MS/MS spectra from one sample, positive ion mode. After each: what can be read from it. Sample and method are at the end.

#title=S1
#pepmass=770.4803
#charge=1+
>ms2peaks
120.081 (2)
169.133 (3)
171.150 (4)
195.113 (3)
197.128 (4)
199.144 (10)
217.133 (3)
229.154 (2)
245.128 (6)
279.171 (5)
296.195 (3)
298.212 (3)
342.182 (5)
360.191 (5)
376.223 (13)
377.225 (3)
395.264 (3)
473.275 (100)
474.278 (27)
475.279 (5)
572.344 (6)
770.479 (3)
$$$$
C40H64N7O8+; most likely C40H63N7O8 as [M+H]+. No structure assigned. Class: Polypeptides. It comes off at 5.3 min.
Annotated peaks: 199.144 = C10H19N2O2+ | 245.128 = C14H17N2O2+ | 279.171 = C15H23N2O3+ | 342.182 = C19H24N3O3+ | 360.191 = C19H26N3O4+ | 376.223 = C20H30N3O4+ | 473.275 = C25H37N4O5+ | 572.344 = C30H46N5O6+ (C10H18N2O2 lost) | 770.479 = C40H64N7O8+ (precursor)
Chance of each structure for C40H63N7O8 [M+H]+: CC(C)CC(NC(=O)C(Cc1ccccc1)NC(=O)C1CCCN1C(=O)C1CCCN1C(=O)C(NC(=O)C(NC(=O)C(N)C(C)C)C(C)C)C(C)C)C(=O)O (in silico), p=0.15 | none of these, p=0.85

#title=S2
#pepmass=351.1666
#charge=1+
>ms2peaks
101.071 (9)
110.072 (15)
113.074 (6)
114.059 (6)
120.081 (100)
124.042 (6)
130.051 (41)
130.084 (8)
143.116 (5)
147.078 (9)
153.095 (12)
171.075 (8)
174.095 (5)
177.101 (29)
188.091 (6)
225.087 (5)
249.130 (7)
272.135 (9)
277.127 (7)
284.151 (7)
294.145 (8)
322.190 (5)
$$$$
Composition C16H23N4O5+; not identified further. It comes off at 2.7 min.
Annotated peaks: 101.071 = C4H9N2O+ | 120.081 = C8H10N+ | 130.051 = C5H8NO3+ | 177.101 = C10H13N2O+ (C6H10N2O4 lost) | 188.091 = C8H14NO4+ (C8H9N3O lost) | 225.087 = C10H13N2O4+ (C6H10N2O lost) | 294.145 = C14H20N3O4+ (C2H3NO lost)
Chance of each structure for C16H22N4O5 [M+H]+: Phe-Gly-Gln, NC(=O)CCC(NC(=O)CNC(=O)C(N)Cc1ccccc1)C(=O)O, p=0.15 | Gly-Phe-Gln, NCC(=O)NC(Cc1ccccc1)C(=O)NC(CCC(N)=O)C(=O)O, p=0.07 | none of these, p=0.78

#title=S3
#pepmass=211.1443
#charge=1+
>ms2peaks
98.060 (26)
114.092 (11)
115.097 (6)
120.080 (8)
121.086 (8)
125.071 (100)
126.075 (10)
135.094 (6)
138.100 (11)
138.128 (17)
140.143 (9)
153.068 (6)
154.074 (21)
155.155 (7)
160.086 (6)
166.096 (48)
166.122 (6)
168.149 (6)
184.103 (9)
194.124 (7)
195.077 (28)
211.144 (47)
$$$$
Composition C11H19N2O2+; not identified further. It comes off at 1.9 min.
Annotated peaks: 98.060 = C5H8NO+ (C6H11NO lost) | 114.092 = C6H12NO+ (C5H7NO lost) | 125.071 = C6H9N2O+ (C5H10O lost) | 138.128 = C9H16N+ (C2H3NO2 lost) | 140.143 = C9H18N+ (C2HNO2 lost) | 154.074 = C7H10N2O2+• | 211.144 = C11H19N2O2+ (precursor)
Chance of each structure for C11H18N2O2 [M+H]+: Cyclo(proline-leucine), CC(C)CC1NC(=O)C2CCCN2C1=O, p=0.28 | none of these, p=0.72

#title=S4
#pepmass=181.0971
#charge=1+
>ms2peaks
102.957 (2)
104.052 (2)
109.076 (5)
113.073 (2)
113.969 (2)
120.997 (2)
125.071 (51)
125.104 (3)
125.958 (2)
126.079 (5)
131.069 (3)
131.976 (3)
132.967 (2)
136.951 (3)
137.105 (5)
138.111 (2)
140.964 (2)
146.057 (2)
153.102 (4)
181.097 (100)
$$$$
Composition C9H13N2O2+; not identified further. It comes off at 2.8 min.
Annotated peaks: 109.076 = C6H9N2+ (C3H4O2 lost) | 125.071 = C6H9N2O+ (C3H4O lost) | 153.102 = C8H13N2O+ (CO lost) | 181.097 = C9H13N2O2+ (precursor)

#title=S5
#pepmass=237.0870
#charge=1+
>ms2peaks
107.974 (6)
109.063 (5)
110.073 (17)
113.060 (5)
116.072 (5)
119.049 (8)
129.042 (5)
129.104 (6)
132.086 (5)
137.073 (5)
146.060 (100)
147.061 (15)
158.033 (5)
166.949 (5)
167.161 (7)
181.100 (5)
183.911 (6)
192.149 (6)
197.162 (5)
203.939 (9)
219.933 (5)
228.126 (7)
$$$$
Composition C11H13N2O4+; not identified further. It comes off at 1.9 min.
Annotated peaks: 113.060 = C6H9O2+ (C5H4N2O2 lost) | 119.049 = C8H7O+ (C3H6N2O3 lost) | 146.060 = C9H8NO+ (C2H5NO3 lost)
Chance of each structure: 3-(5-hydroxy-1H-indol-3-yl)-2-oxopropanoic acid, O=C(O)C(=O)Cc1c[nH]c2ccc(O)cc12 as [M+NH4]+, p=0.20 | 3-(3-hydroxy-2-oxo-2,3-dihydro-1H-indol-3-yl)-alanine, NC(CC1(O)C(=O)Nc2ccccc21)C(=O)O as [M+H]+, p=0.04 | none of these, p=0.76

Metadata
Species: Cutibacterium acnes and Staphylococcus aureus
Acquired on: maXis
Study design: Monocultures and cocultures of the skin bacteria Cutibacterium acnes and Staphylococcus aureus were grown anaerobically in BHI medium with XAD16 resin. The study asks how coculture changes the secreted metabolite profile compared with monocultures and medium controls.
Material: culture XAD16 extract
Setting: anaerobic
Strain: KPA171202 and JE2
Treatment: coculture
Medium: BHI with XAD16
Method: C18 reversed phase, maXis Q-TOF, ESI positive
Extract: methanol-water (4:1)
Title: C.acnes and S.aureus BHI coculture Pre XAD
